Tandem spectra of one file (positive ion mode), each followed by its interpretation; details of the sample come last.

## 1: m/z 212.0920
96.0810[98](C6H10N+)  110.0239[76](C5H4NO2+)  110.0965[40]  120.0810[748](C8H10N+ loss of C2H4O4)  138.0914[572](C8H12NO+ loss of C2H2O3)  148.0759[122](C9H10NO+ loss of CH2O2 + H2O)  152.0352[95](C7H6NO3+ loss of C3H8O)  152.0709[689](C8H10NO2+ loss of C2H4O2)  166.0866[999](C9H12NO2+ loss of CH2O2)  184.0969[74](C9H14NO3+ loss of CO)  194.0814[901](C10H12NO3+ loss of H2O)  194.1186[80]  212.0917[400](C10H14NO4+ (precursor))
Annotation: The ion is C10H14NO4+. It comes off at 1.6 min.

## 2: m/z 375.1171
96.0793[33](C4H11NNa+)  142.8200[31]  150.0764[42](C5H12NO4+)  165.0919[50](C10H13O2+)  177.0915[54](C11H13O2+)  178.0247[36]  213.1125[264](C11H17O4+)  313.1161[310](C15H18N2NaO4+ loss of CH2O3)  314.0998[53](C15H17NNaO5+ loss of CH3NO2)  357.1064[655](C16H18N2NaO6+ loss of H2O)  358.0913[76](C16H17NNaO7+ loss of NH3)  375.1177[999](C16H20N2NaO7+ (precursor))
Annotation: The ion is C16H20N2NaO7+. This ion alone may not settle the call. It comes off at 1.6 min.

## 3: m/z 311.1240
164.0711[45](C9H10NO2+)  166.0867[330](C9H12NO2+)  232.0970[63](C13H14NO3+ loss of CH5NO3)  251.1034[57](C12H15N2O4+ loss of C2H4O2)  293.1132[999](C14H17N2O5+ loss of H2O)  311.1244[480](C14H19N2O6+ (precursor))
Annotation: The ion is C14H19N2O6+. It comes off at 0.6 min.
Structure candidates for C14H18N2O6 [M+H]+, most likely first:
NC(C(=O)NC(Cc1ccccc1)C(=O)O)C(O)CC(=O)O (in silico), p=16%
other, p=84%

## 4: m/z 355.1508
110.0602[107](C6H8NO+)  126.0551[44](C6H8NO2+)  136.0758[138](C8H10NO+)  164.0708[999](C9H10NO2+)  182.0814[842](C9H12NO3+)  319.1291[35]
Annotation: Tentative composition C16H23N2O7+. This ion alone may not settle the call. It comes off at 0.6 min.

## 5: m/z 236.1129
159.0654[999](C7H11O4+ loss of C2H7NO2)
Annotation: triacetin, CC(=O)OCC(COC(C)=O)OC(C)=O; C9H14O6, [M+NH4]+. No standard was run. It comes off at 0.6 min.
Structure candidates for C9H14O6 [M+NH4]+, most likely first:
triacetin, CC(=O)OCC(COC(C)=O)OC(C)=O, p=90%
other, p=10%

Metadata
Source: Cucumis melo (melon)
Acquired on: Q Exactive
Sample: time: 5 days; treatment: Bacillus subtilis triple mutant alone; material: leaves
Data set: bacterized leaves
Keywords: Leaves changes after bacterization
